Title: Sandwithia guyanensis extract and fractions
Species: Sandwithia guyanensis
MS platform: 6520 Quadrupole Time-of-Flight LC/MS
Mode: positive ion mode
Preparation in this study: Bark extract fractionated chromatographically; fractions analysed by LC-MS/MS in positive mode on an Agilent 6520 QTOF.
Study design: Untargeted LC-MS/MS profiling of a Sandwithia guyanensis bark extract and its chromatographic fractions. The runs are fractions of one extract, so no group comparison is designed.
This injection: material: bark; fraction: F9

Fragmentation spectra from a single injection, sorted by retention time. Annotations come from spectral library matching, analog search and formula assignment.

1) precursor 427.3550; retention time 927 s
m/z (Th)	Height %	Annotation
57.0696	56	C4H9+
69.0699	71	C5H9+
71.0848	58	C5H11+
85.1012	72	C6H13+
95.0854	82	C7H11+
109.1021	65	C8H13+
123.1164	100	C9H15+
133.0998	72
145.1016	56	C11H13+
147.1170	68	C11H15+
159.1169	71	C12H15+
161.1339	68
173.1316	56	C13H17+
381.3499	70
Interpretation: Composition C29H47O2+; not identified further. Estimated probability 0.98.

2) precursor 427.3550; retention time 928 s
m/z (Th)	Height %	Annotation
57.0698	68	C4H9+
69.0697	55	C5H9+
71.0843	43
81.0699	64	C6H9+
95.0847	86	C7H11+
105.0697	49	C8H9+
107.0853	100	C8H11+
121.1001	50
145.1022	71
147.1170	46	C11H15+
159.1170	89	C12H15+
161.1326	45	C12H17+
199.1461	53
381.3493	40
Interpretation: Composition C29H47O2+; not identified further. Estimated probability 1.00.

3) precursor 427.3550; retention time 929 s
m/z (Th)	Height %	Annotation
69.0702	55	C5H9+
71.0867	40
81.0709	45	C6H9+
83.0862	48	C6H11+
95.0858	62	C7H11+
97.1012	39	C7H13+
105.0698	41	C8H9+
111.1174	45	C8H15+
121.1007	70	C9H13+
133.1003	51	C10H13+
161.1329	100	C12H17+
187.1469	40
201.1634	42	C15H21+
241.1950	38	C18H25+
Interpretation: Composition C29H47O2+; not identified further. Estimated probability 0.99.

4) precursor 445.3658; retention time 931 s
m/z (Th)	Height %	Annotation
57.0695	57	C4H9+
71.0495	35	C4H7O+
71.0851	100	C5H11+
82.0734	58
83.0843	34
85.1013	66	C6H13+
107.0846	74	C8H11+
109.1003	54	C8H13+
121.1017	81	C9H13+
133.1006	34	C10H13+
159.1151	35
177.1284	67	C12H17O+
184.1225	37
245.1511	46
Interpretation: Composition C29H49O3+; not identified further. Estimated probability 0.98.
Structure candidates for C29H48O3 [M+H]+, most likely first: 0.37 CC(=O)OC1CCC2(C)C3CCC4(C)C(C(C)CCCC(C)C)CCC4C3CC3OC32C1; 0.05 23-methylergosta-7, 22-diene-3beta, 5alpha, 6beta-triol, CC(=CC(C)C1CCC2C3=CC(O)C4(O)CC(O)CCC4(C)C3CCC21C)C(C)C(C)C; 0.03 CC(=O)OC1C2=CCC3C(CCC4(C)C(C(C)CCCC(C)C)CCC34)C2(C)CCC1O; 0.55 something else

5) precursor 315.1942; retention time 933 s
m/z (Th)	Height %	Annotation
105.0697	58	C8H9+
121.1004	100	C9H13+
123.1168	75	C9H15+
135.0776	68
156.0943	58	C12H12+•
157.1011	57	C12H13+
160.0531	51
171.1170	66	C13H15+
183.1175	87	C14H15+
192.0728	82
198.1046	50	C14H14O+•
213.1232	72
215.1080	56
254.1673	54	C18H22O+•
Interpretation: Composition C20H27O3+; not identified further. Estimated probability 0.99.

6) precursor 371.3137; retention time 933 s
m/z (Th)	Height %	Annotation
55.0555	10
57.0696	100	C4H9+
71.0864	47	C5H11+
73.0458	3
83.0496	14	C5H7O+
93.0695	8	C7H9+
101.0598	97	C5H9O2+
101.1127	2
111.0447	68	C6H7O2+
129.0542	27	C6H9O3+
223.2745	3
227.1812	6
229.1467	5
266.9980	3
Interpretation: C22H43O4+; most likely C22H42O4 as [M+H]+. No structure assigned. Likely class: Fatty Acyls. Estimated probability 0.96.
Structure candidates for C22H42O4 [M+H]+, most likely first: 0.30 Di(2-ethylhexyl) adipate, CCCCC(CC)COC(=O)CCCCC(=O)OCC(CC)CCCC; 0.30 Dioctyl adipate, CCCCCCCCOC(=O)CCCCC(=O)OCCCCCCCC; 0.03 bis(6-methylheptyl) hexanedioate, CC(C)CCCCCOC(=O)CCCCC(=O)OCCCCCC(C)C; 0.37 something else

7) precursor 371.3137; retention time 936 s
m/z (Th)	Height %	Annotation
55.0537	35	C4H7+
57.0700	88	C4H9+ from *CCCC
59.0487	9	C3H7O+
71.0853	46	C5H11+
73.0461	9
81.0694	4
83.0491	53	C5H7O+
83.0850	8
100.8794	10
101.0600	100	C5H9O2+
111.0442	41	C6H7O2+
129.0542	23	C6H9O3+
177.1656	7
371.3118	3	C22H43O4+ (precursor)
Interpretation: Putatively Di(2-ethylhexyl) adipate (C22H42O4, [M+H]+): CCCCC(CC)COC(=O)CCCCC(=O)OCC(CC)CCCC. (Lipids and lipid-like molecules / Fatty Acyls)

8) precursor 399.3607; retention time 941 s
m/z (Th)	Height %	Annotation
57.0691	25	C4H9+
71.0857	23	C5H11+
81.0704	30	C6H9+
83.0853	23	C6H11+
95.0852	36	C7H11+
97.0626	24
105.0680	25
133.0999	39
135.1178	83	C10H15+
159.1165	100	C12H15+
161.1321	32	C12H17+
163.1455	30
177.1278	31	C12H17O+
189.0902	26
Interpretation: Composition C28H47O+; not identified further. Likely class: Steroids and steroid derivatives. Estimated probability 0.99.
Structure candidates for C28H46O [M+H]+, most likely first: 0.05 CC(CCC1CC1(C)C)C1CCC2C3CC=C4CC(O)CCC4(C)C3CCC12C; 0.05 4alpha-methyl-5alpha-cholest-7-en-3-one, CC(C)CCCC(C)C1CCC2C3=CCC4C(C)C(=O)CCC4(C)C3CCC21C; 0.04 CC(C)=C(C)CCC(C)C1CCC2C3CC=C4CCCC(O)C4(C)C3CCC12C; 0.86 something else

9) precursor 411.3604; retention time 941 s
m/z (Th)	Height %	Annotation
53.0389	16	C4H5+
81.0706	100	C6H9+
85.1005	31	C6H13+
93.0692	13	C7H9+
95.0472	13
95.0857	14	C7H11+
97.1010	25	C7H13+
105.0701	20	C8H9+
107.0853	15	C8H11+
111.0794	17
123.1160	15	C9H15+
133.0985	15
171.1180	17
411.3637	69	C29H47O+ (precursor)
Interpretation: Composition C29H47O+; not identified further. Likely class: Steroids and steroid derivatives. Estimated probability 0.97.
Structure candidates for C29H46O [M+H]+, most likely first: 0.09 4,4-Dimethylcholesta-8,14,24-trienol, CC(C)=CCCC(C)C1CC=C2C3=C(CCC21C)C1(C)CCC(O)C(C)(C)C1CC3; 0.03 CCC(CCC(C)C1CCC2C3CC(=O)C4=CC=CCC4(C)C3CCC12C)C(C)C; 0.88 something else

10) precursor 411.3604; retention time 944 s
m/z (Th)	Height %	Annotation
57.0703	38	C4H9+
71.0854	19	C5H11+
81.0703	100	C6H9+
93.0695	18	C7H9+
95.0849	21	C7H11+
107.0484	32	C7H7O+
109.1001	16
123.0812	21	C8H11O+
123.1156	23
135.0806	23	C9H11O+
135.1180	28
137.1330	19	C10H17+
199.1477	15	C15H19+
411.3632	96	C29H47O+ (precursor)
Interpretation: Composition C29H47O+; not identified further. Estimated probability 0.95.
Structure candidates for C29H46O [M+H]+, most likely first: 0.08 C=C1C(=O)CC2CCC3(C)C4CCC5(C)C(C(C)CCCC(C)C)CCC5C4CC123; 0.06 C=C1C(=C)C2(C)C(CCC3C4CCC(C(C)CCCC(C)C)C4(C)CCC32)CC1=O; 0.04 CC1=CC2CCC3(C)C4CCC5(C)C(C(C)CCCC(C)C)CCC5C4CC23C1=O; 0.03 C=C1CC2CCC3(C)C4CCC5(C)C(C(C)CCCC(C)C)CCC5C4CC23C1=O; 0.79 something else

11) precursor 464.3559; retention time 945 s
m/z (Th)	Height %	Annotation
57.0700	53	C4H9+ from *CCCC
73.0275	12	C3H5O2+
109.1010	2
121.0998	5
127.0752	4
171.1380	100	C10H19O2+ from *CCOC(=O)C(CC)CCCC
172.0404	2
172.1413	4
Interpretation: Tetraethylene glycol di(2-ethylhexanoate), CCCCC(CC)C(=O)OCCOCCOCCOCCOC(=O)C(CC)CCCC; C24H46O7, [M+NH4]+. No standard was run. Likely class: Fatty Acyls. Estimated probability 0.91.
Structure candidates for C24H46O7 [M+NH4]+, most likely first: 0.91 Tetraethylene glycol di(2-ethylhexanoate), CCCCC(CC)C(=O)OCCOCCOCCOCCOC(=O)C(CC)CCCC; 0.09 something else

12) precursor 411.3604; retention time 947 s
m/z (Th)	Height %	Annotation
55.0539	18	C4H7+
69.0704	23	C5H9+
81.0697	71	C6H9+
83.0856	9	C6H11+
91.0540	9	C7H7+
95.0854	20	C7H11+
107.0493	23	C7H7O+
107.0851	14	C8H11+
121.0999	13
151.1461	8
157.0997	13
177.1623	8
185.1313	12
411.3629	100	C29H47O+ (precursor)
Interpretation: Composition C29H47O+; not identified further. Estimated probability 0.99.
Structure candidates, most likely first: 0.09 4,4-Dimethylcholesta-8,14,24-trienol, CC(C)=CCCC(C)C1CC=C2C3=C(CCC21C)C1(C)CCC(O)C(C)(C)C1CC3 as [M+H]+; 0.04 CC(C)=CCCC(C)C1CCC2C3=C(CCC21C)C1(C)CCC(O)C(C)(CO)C1CC3 as [M+H-H2O]+; 0.04 CC1=CC2CCC3(C)C4CCC5(C)C(C(C)CCCC(C)C)CCC5C4CC23C1=O as [M+H]+; 0.03 CCC(CCC(C)C1CCC2C3CC(=O)C4=CC=CCC4(C)C3CCC12C)C(C)C as [M+H]+; 0.80 something else

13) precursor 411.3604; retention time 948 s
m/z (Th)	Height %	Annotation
69.0696	23	C5H9+
71.0839	18
81.0700	100	C6H9+
85.1019	21	C6H13+
95.0857	27	C7H11+
107.0491	45	C7H7O+
107.0846	42	C8H11+
111.1169	13	C8H15+
119.0837	13
145.1002	8
157.1000	10
159.1144	15
171.1175	10	C13H15+
411.3618	87	C29H47O+ (precursor)
Interpretation: Composition C29H47O+; not identified further. Likely class: Steroids and steroid derivatives. Estimated probability 0.97.
Structure candidates for C29H46O [M+H]+, most likely first: 0.09 Stigmasta-3,5-dien-7-one, CCC(CCC(C)C1CCC2C3C(=O)C=C4C=CCCC4(C)C3CCC12C)C(C)C; 0.06 CC(C)CCCC(C)C1CCC2C3C=CC4=CC(=O)C(C)C(C)C4(C)C3CCC12C; 0.04 CCC(CCC(C)C1CCC2C3CC(=O)C4=CC=CCC4(C)C3CCC12C)C(C)C; 0.03 C=C1C(=C)C2(C)C(CCC3C4CCC(C(C)CCCC(C)C)C4(C)CCC32)CC1=O; 0.78 something else

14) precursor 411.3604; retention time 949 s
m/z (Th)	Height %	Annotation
69.0692	30	C5H9+
79.0549	14	C6H7+
81.0698	67	C6H9+
93.0688	11
95.0845	60
97.0636	13
107.0497	31	C7H7O+
145.1006	12	C11H13+
147.1165	11	C11H15+
157.1008	13	C12H13+
163.1487	20	C12H19+
167.0838	14
201.1283	17	C14H17O+
411.3625	100	C29H47O+ (precursor)
Interpretation: Composition C29H47O+; not identified further. Estimated probability 0.96.
Structure candidates for C29H46O [M+H]+, most likely first: 0.15 Stigmasta-3,5-dien-7-one, CCC(CCC(C)C1CCC2C3C(=O)C=C4C=CCCC4(C)C3CCC12C)C(C)C; 0.10 CCC1=CC2=CC(=O)CCC2(C)C2CCC3(C)C(C(C)CCCC(C)C)CCC3C12; 0.05 CCC(CCC(C)C1CCC2C3CC(=O)C4=CC=CCC4(C)C3CCC12C)C(C)C; 0.70 something else

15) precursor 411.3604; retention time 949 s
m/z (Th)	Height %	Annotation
57.0698	29	C4H9+
71.0840	20
81.0693	82	C6H9+
95.0854	43	C7H11+
107.0486	32	C7H7O+
109.1006	24	C8H13+
119.0841	15
121.0648	23	C8H9O+
125.1321	20	C9H17+
137.1324	12	C10H17+
157.1008	12	C12H13+
159.1171	19	C12H15+
163.1465	14
411.3610	100	C29H47O+ (precursor)
Interpretation: Composition C29H47O+; not identified further. Estimated probability 0.97.
Structure candidates for C29H46O [M+H]+, most likely first: 0.24 CCC(CCC(C)C1CCC2C3CC=C4CC(=O)C=CC4(C)C3CCC12C)C(C)C; 0.15 Stigmasta-3,5-dien-7-one, CCC(CCC(C)C1CCC2C3C(=O)C=C4C=CCCC4(C)C3CCC12C)C(C)C; 0.05 CCC(CCC(C)C1CCC2C3CC(=O)C4=CC=CCC4(C)C3CCC12C)C(C)C; 0.56 something else

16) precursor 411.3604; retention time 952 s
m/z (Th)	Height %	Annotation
69.0703	56	C5H9+
81.0703	63	C6H9+
83.0868	51
85.1019	45	C6H13+
93.0694	17	C7H9+
95.0861	39	C7H11+
105.0706	26	C8H9+
107.0492	40	C7H7O+
107.0854	30	C8H11+
121.1009	48	C9H13+
145.0980	19
157.0995	17
177.1620	17
411.3629	100	C29H47O+ (precursor)
Interpretation: Composition C29H47O+; not identified further. Estimated probability 1.00.
Structure candidates for C29H46O [M+H]+, most likely first: 0.15 CCC(CCC(C)C1CCC2C3CC=C4CC(=O)C=CC4(C)C3CCC12C)C(C)C; 0.11 Stigmasta-3,5-dien-7-one, CCC(CCC(C)C1CCC2C3C(=O)C=C4C=CCCC4(C)C3CCC12C)C(C)C; 0.74 something else

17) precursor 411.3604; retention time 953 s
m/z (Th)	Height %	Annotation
69.0685	19
79.0531	24
81.0696	100	C6H9+
83.0855	35	C6H11+
95.0861	15	C7H11+
107.0471	17
107.0848	21	C8H11+
109.1003	15	C8H13+
133.1000	13
135.1156	27
175.1098	19
183.1164	17	C14H15+
253.1952	13	C19H25+
411.3629	71	C29H47O+ (precursor)
Interpretation: Composition C29H47O+; not identified further. Likely class: Steroids and steroid derivatives. Estimated probability 0.96.
Structure candidates for C29H46O [M+H]+, most likely first: 0.15 4alpha-methyl-5alpha-ergosta-8,14,24(28)-trien-3beta-ol, C=C(CCC(C)C1CC=C2C3=C(CCC21C)C1(C)CCC(O)C(C)C1CC3)C(C)C; 0.09 4,4-Dimethylcholesta-8,14,24-trienol, CC(C)=CCCC(C)C1CC=C2C3=C(CCC21C)C1(C)CCC(O)C(C)(C)C1CC3; 0.04 CCCC(C)=CCCC(C)C1CC=C2C3=C(CCC21C)C1(C)CCC(O)CC1CC3; 0.72 something else

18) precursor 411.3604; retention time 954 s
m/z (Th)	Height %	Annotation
57.0697	64	C4H9+
67.0555	26
69.0704	92	C5H9+
81.0707	100	C6H9+
83.0854	30	C6H11+
93.0713	31
95.0861	26	C7H11+
109.1005	30	C8H13+
121.1006	49	C9H13+
135.1180	23
157.1007	22	C12H13+
159.1189	46
173.1314	25
411.3612	77	C29H47O+ (precursor)
Interpretation: Composition C29H47O+; not identified further. Estimated probability 1.00.
Structure candidates for C29H46O [M+H]+, most likely first: 0.15 CCC(CCC(C)C1CCC2C3CC=C4CC(=O)C=CC4(C)C3CCC12C)C(C)C; 0.11 Stigmasta-3,5-dien-7-one, CCC(CCC(C)C1CCC2C3C(=O)C=C4C=CCCC4(C)C3CCC12C)C(C)C; 0.74 something else

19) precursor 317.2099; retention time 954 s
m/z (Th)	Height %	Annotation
55.0528	30
67.0546	26	C5H7+
69.0693	42	C5H9+
79.0544	90	C6H7+
93.0692	30	C7H9+
95.0848	100	C7H11+
105.0704	28	C8H9+
121.0650	43	C8H9O+
144.0926	22	C11H12+•
159.1159	34	C12H15+
171.1189	51
177.1275	32	C12H17O+
203.1033	38
229.1214	22	C15H17O2+ (C5H12O lost)
Interpretation: C20H29O3+; most likely C20H28O3 as [M+H]+. No structure assigned. Estimated probability 1.00.
Structure candidates for C20H28O3 [M+H]+, most likely first: 0.16 Cafestol, CC12CCc3occc3C1CCC13CC(CCC12)C(O)(CO)C3; 0.07 Hardwickic acid, CC1CCC2(C)C(C(=O)O)=CCCC2C1(C)CCc1ccoc1; 0.77 something else

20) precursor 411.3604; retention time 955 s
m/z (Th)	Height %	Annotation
55.0539	24	C4H7+
57.0697	33	C4H9+
69.0696	46	C5H9+
79.0538	41	C6H7+
81.0701	94	C6H9+
83.0850	100	C6H11+
93.0686	37
95.0845	58
157.1002	24
159.1153	27
173.1316	31	C13H17+
187.1490	41	C14H19+
227.1803	29	C17H23+
411.3617	55	C29H47O+ (precursor)
Interpretation: Composition C29H47O+; not identified further. Estimated probability 0.98.
Structure candidates for C29H46O [M+H]+, most likely first: 0.15 CCC(C=CC(C)C1CCC2C3CC(=O)C45CC4CCC5(C)C3CCC12C)C(C)C; 0.14 CCC(C=CC(C)C1CCC2C3CC(=O)C4CC=CCC4(C)C3CCC12C)C(C)C; 0.10 CCC(C=CC(C)C1CCC2C3CC(=O)C4=CCCCC4(C)C3CCC12C)C(C)C; 0.07 4,4-Dimethylcholesta-8,14,24-trienol, CC(C)=CCCC(C)C1CC=C2C3=C(CCC21C)C1(C)CCC(O)C(C)(C)C1CC3; 0.54 something else
